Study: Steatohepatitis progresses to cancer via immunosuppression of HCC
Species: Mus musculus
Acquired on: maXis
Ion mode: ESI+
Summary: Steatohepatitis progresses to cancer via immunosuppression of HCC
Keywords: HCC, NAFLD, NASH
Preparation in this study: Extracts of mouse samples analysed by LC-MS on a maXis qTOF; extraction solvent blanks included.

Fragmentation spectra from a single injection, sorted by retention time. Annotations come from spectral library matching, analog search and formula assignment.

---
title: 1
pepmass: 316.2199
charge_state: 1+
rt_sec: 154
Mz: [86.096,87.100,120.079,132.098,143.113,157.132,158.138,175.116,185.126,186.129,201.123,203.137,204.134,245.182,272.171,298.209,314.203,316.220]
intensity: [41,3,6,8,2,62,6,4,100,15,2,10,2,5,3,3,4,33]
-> Ion C15H30N3O4+, likely [M+H]+ of C15H29N3O4; structure open. (p = 0.98).
Peak assignments: m/z 86.096 C5H12N+ | m/z 120.079 C8H10N+ | m/z 157.132 C8H17N2O+ | m/z 185.126 C9H17N2O2+ | m/z 203.137 C9H19N2O3+ | m/z 245.182 C12H25N2O3+ (loss of C3H5NO) | m/z 316.220 C15H30N3O4+ (precursor)
Candidates for C15H29N3O4 [M+H]+, with the chance of each: Ala-Leu-Leu, CC(C)CC(NC(=O)C(CC(C)C)NC(=O)C(C)N)C(=O)O (0.06) | Ala-Ile-Ile, CCC(C)C(NC(=O)C(NC(=O)C(C)N)C(C)CC)C(=O)O (0.04) | Ala-Leu-Ile, CCC(C)C(NC(=O)C(CC(C)C)NC(=O)C(C)N)C(=O)O (0.03) | Ala-Ile-Leu, CCC(C)C(NC(=O)C(C)N)C(=O)NC(CC(C)C)C(=O)O (0.03) | something else (0.84)

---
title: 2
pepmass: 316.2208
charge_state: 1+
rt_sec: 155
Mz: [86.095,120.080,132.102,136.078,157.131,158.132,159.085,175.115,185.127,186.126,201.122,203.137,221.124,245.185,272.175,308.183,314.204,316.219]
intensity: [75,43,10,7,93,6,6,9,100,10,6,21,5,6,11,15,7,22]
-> Ion C15H30N3O4+, likely [M+H]+ of C15H29N3O4; structure open. (p = 0.97).
Peak assignments: m/z 86.095 C5H12N+ | m/z 120.080 C8H10N+ | m/z 132.102 C6H14NO2+ | m/z 157.131 C8H17N2O+ | m/z 185.127 C9H17N2O2+ | m/z 186.126 C13H16N+ | m/z 201.122 C9H17N2O3+ | m/z 203.137 C9H19N2O3+ | m/z 245.185 C12H25N2O3+ (loss of C3H5NO) | m/z 316.219 C15H30N3O4+ (precursor)

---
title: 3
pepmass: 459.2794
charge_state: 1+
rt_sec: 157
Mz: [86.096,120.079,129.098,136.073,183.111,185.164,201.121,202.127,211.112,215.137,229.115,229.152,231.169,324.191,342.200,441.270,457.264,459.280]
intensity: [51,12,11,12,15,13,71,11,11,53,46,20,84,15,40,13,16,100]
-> Ion C21H39N4O7+, likely [M+H]+ of C21H38N4O7; structure open. (p = 0.97).
Peak assignments: m/z 86.096 C5H12N+ | m/z 120.079 C8H10N+ | m/z 183.111 C9H15N2O2+ | m/z 185.164 C10H21N2O+ | m/z 201.121 C9H17N2O3+ | m/z 215.137 C10H19N2O3+ | m/z 229.115 C10H17N2O4+ | m/z 229.152 C11H21N2O3+ | m/z 231.169 C11H23N2O3+ | m/z 324.191 C16H26N3O4+ | m/z 342.200 C16H28N3O5+ | m/z 441.270 C21H37N4O6+ (loss of H2O) | m/z 459.280 C21H39N4O7+ (precursor)

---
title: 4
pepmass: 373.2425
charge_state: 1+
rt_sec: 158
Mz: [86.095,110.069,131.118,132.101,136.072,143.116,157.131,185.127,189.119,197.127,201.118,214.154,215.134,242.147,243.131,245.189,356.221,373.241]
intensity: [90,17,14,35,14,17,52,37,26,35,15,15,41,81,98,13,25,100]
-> Ion C17H33N4O5+, likely [M+H]+ of C17H32N4O5; structure open. (p = 0.92).
Peak assignments: m/z 86.095 C5H12N+ | m/z 131.118 C6H15N2O+ | m/z 132.101 C6H14NO2+ | m/z 143.116 C7H15N2O+ | m/z 185.127 C9H17N2O2+ | m/z 197.127 C10H17N2O2+ | m/z 242.147 C11H20N3O3+ | m/z 243.131 C11H19N2O4+ | m/z 373.241 C17H33N4O5+ (precursor)

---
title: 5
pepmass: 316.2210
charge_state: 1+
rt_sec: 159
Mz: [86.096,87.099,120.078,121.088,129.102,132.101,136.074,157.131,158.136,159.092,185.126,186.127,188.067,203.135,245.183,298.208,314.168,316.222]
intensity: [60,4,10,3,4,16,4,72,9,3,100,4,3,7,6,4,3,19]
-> Ion C15H30N3O4+, likely [M+H]+ of C15H29N3O4; structure open. (p = 0.96).
Peak assignments: m/z 86.096 C5H12N+ | m/z 129.102 C6H13N2O+ | m/z 132.101 C6H14NO2+ | m/z 157.131 C8H17N2O+ | m/z 185.126 C9H17N2O2+ | m/z 245.183 C12H25N2O3+ (loss of C3H5NO) | m/z 316.222 C15H30N3O4+ (precursor)

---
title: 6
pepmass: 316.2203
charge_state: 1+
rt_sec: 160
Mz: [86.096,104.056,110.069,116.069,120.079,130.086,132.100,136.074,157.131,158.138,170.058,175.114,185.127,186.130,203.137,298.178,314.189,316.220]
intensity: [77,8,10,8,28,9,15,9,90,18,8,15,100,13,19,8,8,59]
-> Ion C15H30N3O4+, likely [M+H]+ of C15H29N3O4; structure open. (p = 0.96).
Peak assignments: m/z 86.096 C5H12N+ | m/z 116.069 C5H10NO2+ | m/z 120.079 C8H10N+ | m/z 130.086 C6H12NO2+ | m/z 132.100 C6H14NO2+ | m/z 136.074 C8H10NO+ | m/z 157.131 C8H17N2O+ | m/z 170.058 C11H8NO+ | m/z 185.127 C9H17N2O2+ | m/z 203.137 C9H19N2O3+ | m/z 316.220 C15H30N3O4+ (precursor)

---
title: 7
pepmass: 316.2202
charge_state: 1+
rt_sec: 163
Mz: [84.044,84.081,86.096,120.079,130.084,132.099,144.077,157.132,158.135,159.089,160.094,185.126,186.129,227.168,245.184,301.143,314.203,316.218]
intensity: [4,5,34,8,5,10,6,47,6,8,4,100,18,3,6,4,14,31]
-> Ion C15H30N3O4+, likely [M+H]+ of C15H29N3O4; structure open. (p = 0.97).
Peak assignments: m/z 86.096 C5H12N+ | m/z 120.079 C8H10N+ | m/z 130.084 C6H12NO2+ | m/z 157.132 C8H17N2O+ | m/z 159.089 C10H11N2+ | m/z 185.126 C9H17N2O2+ | m/z 245.184 C12H25N2O3+ (loss of C3H5NO) | m/z 316.218 C15H30N3O4+ (precursor)
Candidates for C15H29N3O4 [M+H]+, with the chance of each: Ala-Leu-Leu, CC(C)CC(NC(=O)C(CC(C)C)NC(=O)C(C)N)C(=O)O (0.06) | Ala-Ile-Ile, CCC(C)C(NC(=O)C(NC(=O)C(C)N)C(C)CC)C(=O)O (0.04) | Ala-Leu-Ile, CCC(C)C(NC(=O)C(CC(C)C)NC(=O)C(C)N)C(=O)O (0.03) | Ala-Ile-Leu, CCC(C)C(NC(=O)C(C)N)C(=O)NC(CC(C)C)C(=O)O (0.03) | something else (0.84)

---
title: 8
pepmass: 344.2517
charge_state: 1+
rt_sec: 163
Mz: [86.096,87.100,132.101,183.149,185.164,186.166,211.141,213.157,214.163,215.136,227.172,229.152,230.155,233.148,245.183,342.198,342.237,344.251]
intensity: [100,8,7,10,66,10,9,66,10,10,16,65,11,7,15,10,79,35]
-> Ion C17H34N3O4+, likely [M+H]+ of C17H33N3O4; structure open. (p = 0.99).
Peak assignments: m/z 86.096 C5H12N+ | m/z 132.101 C6H14NO2+ | m/z 185.164 C10H21N2O+ | m/z 211.141 C11H19N2O2+ | m/z 213.157 C11H21N2O2+ | m/z 215.136 C10H19N2O3+ | m/z 227.172 C12H23N2O2+ | m/z 229.152 C11H21N2O3+ | m/z 233.148 C10H21N2O4+ | m/z 245.183 C12H25N2O3+ (loss of C5H9NO) | m/z 344.251 C17H34N3O4+ (precursor)

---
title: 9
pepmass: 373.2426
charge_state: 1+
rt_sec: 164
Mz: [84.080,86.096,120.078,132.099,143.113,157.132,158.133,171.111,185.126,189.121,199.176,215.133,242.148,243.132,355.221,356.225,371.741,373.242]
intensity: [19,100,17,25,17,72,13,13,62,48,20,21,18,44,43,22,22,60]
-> Ion C17H33N4O5+, likely [M+H]+ of C17H32N4O5; structure open. (p = 0.91).
Peak assignments: m/z 84.080 C5H10N+ | m/z 86.096 C5H12N+ | m/z 157.132 C8H17N2O+ | m/z 171.111 C8H15N2O2+ | m/z 185.126 C9H17N2O2+ | m/z 189.121 C8H17N2O3+ | m/z 242.148 C11H20N3O3+ | m/z 243.132 C11H19N2O4+ | m/z 373.242 C17H33N4O5+ (precursor)

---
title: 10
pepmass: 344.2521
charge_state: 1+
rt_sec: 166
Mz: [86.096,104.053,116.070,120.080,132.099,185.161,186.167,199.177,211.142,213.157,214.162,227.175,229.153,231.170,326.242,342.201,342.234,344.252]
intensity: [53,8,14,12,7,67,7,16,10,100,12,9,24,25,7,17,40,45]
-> Ion C17H34N3O4+, likely [M+H]+ of C17H33N3O4; structure open. (p = 0.96).
Peak assignments: m/z 86.096 C5H12N+ | m/z 116.070 C5H10NO2+ | m/z 120.080 C8H10N+ | m/z 211.142 C11H19N2O2+ | m/z 213.157 C11H21N2O2+ | m/z 227.175 C12H23N2O2+ | m/z 229.153 C11H21N2O3+ | m/z 231.170 C11H23N2O3+ | m/z 326.242 C17H32N3O3+ (loss of H2O) | m/z 344.252 C17H34N3O4+ (precursor)

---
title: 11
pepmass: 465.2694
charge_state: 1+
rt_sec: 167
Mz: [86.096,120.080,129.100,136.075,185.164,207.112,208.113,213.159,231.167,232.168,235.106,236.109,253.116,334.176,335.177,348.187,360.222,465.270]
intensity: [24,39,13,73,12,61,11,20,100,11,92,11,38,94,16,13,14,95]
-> Ion C23H37N4O6+, likely [M+H]+ of C23H36N4O6; structure open. (p = 0.97).
Peak assignments: m/z 86.096 C5H12N+ | m/z 120.080 C8H10N+ | m/z 136.075 C8H10NO+ | m/z 185.164 C10H21N2O+ | m/z 207.112 C11H15N2O2+ | m/z 213.159 C11H21N2O2+ | m/z 231.167 C11H23N2O3+ | m/z 232.168 C15H22NO+ | m/z 235.106 C12H15N2O3+ | m/z 253.116 C12H17N2O4+ | m/z 334.176 C22H24NO2+ | m/z 348.187 C18H26N3O4+ | m/z 465.270 C23H37N4O6+ (precursor)

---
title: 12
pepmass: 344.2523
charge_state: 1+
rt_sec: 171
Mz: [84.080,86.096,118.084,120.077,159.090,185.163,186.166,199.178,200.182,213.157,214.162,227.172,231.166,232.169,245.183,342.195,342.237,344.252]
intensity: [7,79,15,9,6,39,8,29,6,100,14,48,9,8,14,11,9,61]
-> Ion C17H34N3O4+, likely [M+H]+ of C17H33N3O4; structure open. (p = 0.94).
Peak assignments: m/z 84.080 C5H10N+ | m/z 86.096 C5H12N+ | m/z 118.084 C5H12NO2+ | m/z 159.090 C10H11N2+ | m/z 185.163 C10H21N2O+ | m/z 199.178 C11H23N2O+ | m/z 213.157 C11H21N2O2+ | m/z 227.172 C12H23N2O2+ | m/z 232.169 C15H22NO+ | m/z 245.183 C12H25N2O3+ (loss of C5H9NO) | m/z 344.252 C17H34N3O4+ (precursor)

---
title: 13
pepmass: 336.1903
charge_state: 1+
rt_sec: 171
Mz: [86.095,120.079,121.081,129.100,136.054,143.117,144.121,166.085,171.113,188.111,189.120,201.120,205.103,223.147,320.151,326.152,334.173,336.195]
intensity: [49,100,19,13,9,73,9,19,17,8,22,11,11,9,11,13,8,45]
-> Ion C17H26N3O4+, likely [M+H]+ of C17H25N3O4; structure open. (p = 0.94).
Peak assignments: m/z 86.095 C5H12N+ | m/z 120.079 C8H10N+ | m/z 129.100 C6H13N2O+ | m/z 143.117 C7H15N2O+ | m/z 166.085 C9H12NO2+ | m/z 189.120 C8H17N2O3+
Candidates for C17H25N3O4 [M+H]+, with the chance of each: Gly-Leu-Phe, CC(C)CC(NC(=O)CN)C(=O)NC(Cc1ccccc1)C(=O)O (0.21) | Val-Ala-Phe, CC(NC(=O)C(N)C(C)C)C(=O)NC(Cc1ccccc1)C(=O)O (0.10) | Leu-Gly-Phe, CC(C)CC(N)C(=O)NCC(=O)NC(Cc1ccccc1)C(=O)O (0.07) | something else (0.62)

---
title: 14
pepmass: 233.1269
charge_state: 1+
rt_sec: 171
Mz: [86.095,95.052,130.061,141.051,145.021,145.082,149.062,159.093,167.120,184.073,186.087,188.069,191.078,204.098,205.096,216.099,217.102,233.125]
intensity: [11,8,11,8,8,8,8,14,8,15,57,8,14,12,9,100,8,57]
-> Ion formula C13H17N2O2+; adduct and structure open. (p = 0.97).
Peak assignments: m/z 86.095 C5H12N+ | m/z 184.073 C12H10NO+ (loss of CH7NO) | m/z 188.069 C11H10NO2+ (loss of C2H7N) | m/z 204.098 C12H14NO2+ (loss of CH3N) | m/z 205.096 C11H13N2O2+ (loss of C2H4) | m/z 216.099 C13H14NO2+ (loss of NH3) | m/z 233.125 C13H17N2O2+ (precursor)
Candidates for C13H16N2O2 [M+H]+, with the chance of each: Tryptophan ethyl ester, CCOC(=O)C(N)Cc1c[nH]c2ccccc12 (0.19) | something else (0.81)

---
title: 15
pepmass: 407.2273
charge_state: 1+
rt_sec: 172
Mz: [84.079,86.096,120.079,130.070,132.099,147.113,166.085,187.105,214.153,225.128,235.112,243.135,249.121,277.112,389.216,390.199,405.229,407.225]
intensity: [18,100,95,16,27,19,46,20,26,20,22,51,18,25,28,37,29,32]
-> Ion C20H31N4O5+, likely [M+H]+ of C20H30N4O5; structure open. Likely class: Polypeptides. (p = 0.95).
Peak assignments: m/z 84.079 C5H10N+ | m/z 86.096 C5H12N+ | m/z 120.079 C8H10N+ | m/z 166.085 C9H12NO2+ | m/z 187.105 C8H15N2O3+ | m/z 214.153 C10H20N3O2+ | m/z 243.135 C16H19O2+ | m/z 249.121 C13H17N2O3+ | m/z 389.216 C20H29N4O4+ (loss of H2O) | m/z 390.199 C20H28N3O5+ (loss of NH3) | m/z 407.225 C20H31N4O5+ (precursor)

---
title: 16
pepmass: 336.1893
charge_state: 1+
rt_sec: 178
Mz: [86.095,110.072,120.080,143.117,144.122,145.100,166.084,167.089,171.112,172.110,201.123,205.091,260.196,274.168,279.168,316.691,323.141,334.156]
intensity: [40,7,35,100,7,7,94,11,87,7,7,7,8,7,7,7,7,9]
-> Ion C17H26N3O4+, likely [M+H]+ of C17H25N3O4; structure open. (p = 0.96).
Peak assignments: m/z 86.095 C5H12N+ | m/z 120.080 C8H10N+ | m/z 143.117 C7H15N2O+ | m/z 145.100 C11H13+ | m/z 166.084 C9H12NO2+ | m/z 171.112 C8H15N2O2+ | m/z 172.110 C12H14N+ | m/z 201.123 C9H17N2O3+ | m/z 279.168 C15H23N2O3+ (loss of C2H3NO)
Candidates for C17H25N3O4 [M+H]+, with the chance of each: Gly-Leu-Phe, CC(C)CC(NC(=O)CN)C(=O)NC(Cc1ccccc1)C(=O)O (0.30) | Gly-Ile-Phe, CCC(C)C(NC(=O)CN)C(=O)NC(Cc1ccccc1)C(=O)O (0.07) | something else (0.63)

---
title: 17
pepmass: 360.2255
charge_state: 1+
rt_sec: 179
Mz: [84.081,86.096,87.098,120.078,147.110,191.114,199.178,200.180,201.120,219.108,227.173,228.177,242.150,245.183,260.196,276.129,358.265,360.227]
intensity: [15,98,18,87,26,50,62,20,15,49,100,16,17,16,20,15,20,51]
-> Ion formula C20H30N3O3+; adduct and structure open. Another ion of the same compound would help confirm this. (p = 0.93).
Peak assignments: m/z 84.081 C5H10N+ | m/z 86.096 C5H12N+ | m/z 120.078 C8H10N+ | m/z 147.110 C6H15N2O2+ | m/z 199.178 C11H23N2O+ | m/z 227.173 C12H23N2O2+ | m/z 242.150 C16H20NO+ | m/z 245.183 C12H25N2O3+ | m/z 360.227 C20H30N3O3+ (precursor)

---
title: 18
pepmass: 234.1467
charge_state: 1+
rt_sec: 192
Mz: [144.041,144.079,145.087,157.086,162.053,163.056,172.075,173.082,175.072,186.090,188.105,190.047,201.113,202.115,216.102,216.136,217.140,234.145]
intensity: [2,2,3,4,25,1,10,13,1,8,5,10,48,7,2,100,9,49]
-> Ion formula C14H20NO2+; adduct and structure open. (p = 1.00).
Peak assignments: m/z 162.053 C9H8NO2+ (loss of C5H12) | m/z 172.075 C11H10NO+ (loss of C3H10O) | m/z 186.090 C12H12NO+ (loss of C2H8O) | m/z 188.105 C12H14NO+ (loss of C2H6O) | m/z 216.136 C14H18NO+ (loss of H2O) | m/z 234.145 C14H20NO2+ (precursor)

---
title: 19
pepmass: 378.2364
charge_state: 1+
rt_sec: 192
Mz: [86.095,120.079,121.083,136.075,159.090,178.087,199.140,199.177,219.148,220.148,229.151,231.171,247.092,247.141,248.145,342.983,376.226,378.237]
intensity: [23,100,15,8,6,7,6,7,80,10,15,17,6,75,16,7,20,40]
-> Ion C20H32N3O4+, likely [M+H]+ of C20H31N3O4; structure open. (p = 0.97).
Peak assignments: m/z 86.095 C5H12N+ | m/z 120.079 C8H10N+ | m/z 136.075 C8H10NO+ | m/z 159.090 C10H11N2+ | m/z 219.148 C13H19N2O+ | m/z 229.151 C11H21N2O3+ | m/z 231.171 C16H23O+ | m/z 247.141 C14H19N2O2+ | m/z 378.237 C20H32N3O4+ (precursor)
Candidates for C20H31N3O4 [M+H]+, with the chance of each: Phe-Val-Leu, CC(C)CC(NC(=O)C(NC(=O)C(N)Cc1ccccc1)C(C)C)C(=O)O (0.26) | Phe-Val-Ile, CCC(C)C(NC(=O)C(NC(=O)C(N)Cc1ccccc1)C(C)C)C(=O)O (0.09) | Val-Phe-Leu, CC(C)CC(NC(=O)C(Cc1ccccc1)NC(=O)C(N)C(C)C)C(=O)O (0.03) | something else (0.62)

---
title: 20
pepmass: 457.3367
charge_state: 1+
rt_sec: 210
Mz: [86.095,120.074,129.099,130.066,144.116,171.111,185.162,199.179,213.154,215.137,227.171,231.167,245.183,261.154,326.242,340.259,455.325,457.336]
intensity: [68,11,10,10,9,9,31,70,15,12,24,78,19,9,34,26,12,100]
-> Ion C23H45N4O5+, likely [M+H]+ of C23H44N4O5; structure open. (p = 0.93).
Peak assignments: m/z 86.095 C5H12N+ | m/z 171.111 C8H15N2O2+ | m/z 185.162 C10H21N2O+ | m/z 199.179 C11H23N2O+ | m/z 215.137 C10H19N2O3+ | m/z 231.167 C11H23N2O3+ | m/z 245.183 C12H25N2O3+ | m/z 261.154 C10H21N4O4+ | m/z 326.242 C17H32N3O3+ | m/z 457.336 C23H45N4O5+ (precursor)

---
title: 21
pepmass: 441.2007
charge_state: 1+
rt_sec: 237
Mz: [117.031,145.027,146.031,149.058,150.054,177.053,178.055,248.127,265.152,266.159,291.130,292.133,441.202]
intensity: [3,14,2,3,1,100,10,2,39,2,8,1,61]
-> Neutral formula C24H28N2O6 ([M+H]+); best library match Diferuloyl putrescine, SMILES COc1cc(C=CC(=O)NCCCCNC(=O)C=Cc2ccc(O)c(OC)c2)ccc1O.
Peak assignments: m/z 145.027 C9H5O2+ | m/z 149.058 C9H9O2+ (piece *C=Cc1ccc(O)c(OC)c1) | m/z 177.053 C10H9O3+ feruloyl acylium | m/z 248.127 C14H18NO3+ (piece *CCCCNC(=O)C=Cc1ccc(O)c(OC)c1) | m/z 265.152 C14H21N2O3+ (piece *NCCCCNC(=O)C=Cc1ccc(O)c(OC)c1) | m/z 441.202 C24H29N2O6+ (precursor)

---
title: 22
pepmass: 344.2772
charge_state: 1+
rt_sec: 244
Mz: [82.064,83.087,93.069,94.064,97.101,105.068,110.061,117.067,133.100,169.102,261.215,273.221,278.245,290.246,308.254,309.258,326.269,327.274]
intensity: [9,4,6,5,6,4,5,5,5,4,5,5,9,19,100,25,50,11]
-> Ion formula C19H38NO4+; adduct and structure open. (p = 1.00).
Peak assignments: m/z 82.064 C5H8N+ | m/z 93.069 C7H9+ | m/z 94.064 C6H8N+ | m/z 97.101 C7H13+ | m/z 105.068 C8H9+ | m/z 133.100 C10H13+ | m/z 278.245 C18H32NO+ (loss of CH6O3) | m/z 290.246 C19H32NO+ (loss of 3 H2O) | m/z 308.254 C19H34NO2+ (loss of 2 H2O)

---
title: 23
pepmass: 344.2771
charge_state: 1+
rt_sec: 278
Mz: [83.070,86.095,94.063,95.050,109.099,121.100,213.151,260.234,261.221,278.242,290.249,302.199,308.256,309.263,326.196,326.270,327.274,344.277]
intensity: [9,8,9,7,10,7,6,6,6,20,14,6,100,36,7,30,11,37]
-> Ion formula C19H38NO4+; adduct and structure open. (p = 0.93).
Peak assignments: m/z 86.095 C5H12N+ | m/z 121.100 C9H13+ | m/z 260.234 C18H30N+ (loss of CH8O4) | m/z 261.221 C18H29O+ (loss of CH9NO3) | m/z 308.256 C19H34NO2+ (loss of 2 H2O) | m/z 344.277 C19H38NO4+ (precursor)

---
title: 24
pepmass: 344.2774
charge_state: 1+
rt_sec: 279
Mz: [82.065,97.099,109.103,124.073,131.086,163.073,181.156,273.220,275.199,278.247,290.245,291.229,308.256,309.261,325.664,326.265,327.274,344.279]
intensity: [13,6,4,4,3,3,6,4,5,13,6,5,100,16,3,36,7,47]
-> Ion formula C19H38NO4+; adduct and structure open. (p = 1.00).
Peak assignments: m/z 82.065 C5H8N+ | m/z 97.099 C7H13+ | m/z 181.156 C12H21O+ | m/z 278.247 C18H32NO+ (loss of CH6O3) | m/z 290.245 C19H32NO+ (loss of 3 H2O) | m/z 291.229 C19H31O2+ (loss of 2 H2O + NH3) | m/z 308.256 C19H34NO2+ (loss of 2 H2O) | m/z 326.265 C19H36NO3+ (loss of H2O) | m/z 344.279 C19H38NO4+ (precursor)

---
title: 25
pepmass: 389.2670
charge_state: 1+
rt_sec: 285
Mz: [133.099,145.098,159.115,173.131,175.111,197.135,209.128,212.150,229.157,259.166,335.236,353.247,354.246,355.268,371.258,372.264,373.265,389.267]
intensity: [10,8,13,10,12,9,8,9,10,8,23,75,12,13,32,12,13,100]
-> Ion formula C24H37O4+; adduct and structure open. (p = 1.00).
Peak assignments: m/z 133.099 C10H13+ | m/z 159.115 C12H15+ | m/z 173.131 C13H17+ | m/z 175.111 C12H15O+ | m/z 229.157 C16H21O+ | m/z 259.166 C17H23O2+ | m/z 335.236 C24H31O+ (loss of 3 H2O) | m/z 353.247 C24H33O2+ (loss of 2 H2O) | m/z 371.258 C24H35O3+ (loss of H2O) | m/z 389.267 C24H37O4+ (precursor)
Candidates, with the chance of each: 3,12-Diketocholanic acid, CC(CCC(=O)O)C1CCC2C3CCC4CC(=O)CCC4(C)C3CC(=O)C12C as [M+H]+ (0.07) | 7-Ketodeoxycholic acid, CC(CCC(=O)O)C1CCC2C3C(=O)CC4CC(O)CCC4(C)C3CC(O)C12C as [M+H-H2O]+ (0.04) | 3beta,7alpha,12alpha-Trihydroxychol-5-en-24-oic Acid, CC(CCC(=O)O)C1CCC2C3C(O)C=C4CC(O)CCC4(C)C3CC(O)C12C as [M+H-H2O]+ (0.03) | 3,7-Diketocholanic acid, CC(CCC(=O)O)C1CCC2C3C(=O)CC4CC(=O)CCC4(C)C3CCC12C as [M+H]+ (0.03) | something else (0.83)

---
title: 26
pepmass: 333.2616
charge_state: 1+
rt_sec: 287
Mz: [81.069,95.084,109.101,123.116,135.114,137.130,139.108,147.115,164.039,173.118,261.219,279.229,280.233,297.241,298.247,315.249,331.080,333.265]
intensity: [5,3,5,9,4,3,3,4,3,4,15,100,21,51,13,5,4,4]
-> Ion C18H37O5+, likely [M+H]+ of C18H36O5; structure open. (p = 0.97).
Peak assignments: m/z 81.069 C6H9+ | m/z 109.101 C8H13+ | m/z 123.116 C9H15+ | m/z 261.219 C18H29O+ (loss of H8O4) | m/z 279.229 C18H31O2+ (loss of 3 H2O) | m/z 297.241 C18H33O3+ (loss of 2 H2O) | m/z 315.249 C18H35O4+ (loss of H2O)

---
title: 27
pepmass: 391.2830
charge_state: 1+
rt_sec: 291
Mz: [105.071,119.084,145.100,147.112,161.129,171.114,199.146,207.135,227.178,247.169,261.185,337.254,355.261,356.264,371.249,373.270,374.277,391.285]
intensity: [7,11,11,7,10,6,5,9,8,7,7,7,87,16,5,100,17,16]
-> Ion formula C24H39O4+; adduct and structure open. (p = 1.00).
Peak assignments: m/z 119.084 C9H11+ | m/z 145.100 C11H13+ | m/z 171.114 C13H15+ | m/z 199.146 C15H19+ | m/z 207.135 C13H19O2+ | m/z 227.178 C17H23+ | m/z 247.169 C16H23O2+ | m/z 261.185 C17H25O2+ | m/z 355.261 C24H35O2+ (loss of 2 H2O) | m/z 373.270 C24H37O3+ (loss of H2O) | m/z 391.285 C24H39O4+ (precursor)

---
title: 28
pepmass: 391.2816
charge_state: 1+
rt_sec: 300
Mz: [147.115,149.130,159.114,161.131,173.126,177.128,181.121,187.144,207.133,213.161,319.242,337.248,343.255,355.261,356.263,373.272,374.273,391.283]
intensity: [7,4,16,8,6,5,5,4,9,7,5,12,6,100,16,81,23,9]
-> Level 3: C24H40O5 | [M+H-H2O]+ | cholic acid or isomer | CC(CCC(=O)O)C1CCC2C3C(O)CC4CC(O)CCC4(C)C3CC(O)C12C.
Peak assignments: m/z 147.115 C11H15+ | m/z 159.114 C12H15+ | m/z 161.131 C12H17+ | m/z 213.161 C16H21+ | m/z 337.248 C24H33O+ (loss of 3 H2O) | m/z 355.261 C24H35O2+ (loss of 2 H2O) | m/z 373.272 C24H37O3+ (loss of H2O) | m/z 391.283 C24H39O4+ (precursor)

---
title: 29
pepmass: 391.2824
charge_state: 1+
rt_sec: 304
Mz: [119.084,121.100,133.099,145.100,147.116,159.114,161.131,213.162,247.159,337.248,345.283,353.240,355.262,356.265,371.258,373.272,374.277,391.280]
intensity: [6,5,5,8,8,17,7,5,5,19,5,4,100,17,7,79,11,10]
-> C24H40O5, [M+H-H2O]+: cholic acid or an isomer (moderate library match). CC(CCC(=O)O)C1CCC2C3C(O)CC4CC(O)CCC4(C)C3CC(O)C12C.
Peak assignments: m/z 119.084 C9H11+ | m/z 121.100 C9H13+ | m/z 133.099 C10H13+ | m/z 145.100 C11H13+ | m/z 147.116 C11H15+ | m/z 159.114 C12H15+ | m/z 161.131 C12H17+ | m/z 213.162 C16H21+ | m/z 337.248 C24H33O+ (loss of 3 H2O) | m/z 355.262 C24H35O2+ (loss of 2 H2O) | m/z 373.272 C24H37O3+ (loss of H2O) | m/z 391.280 C24H39O4+ (precursor)
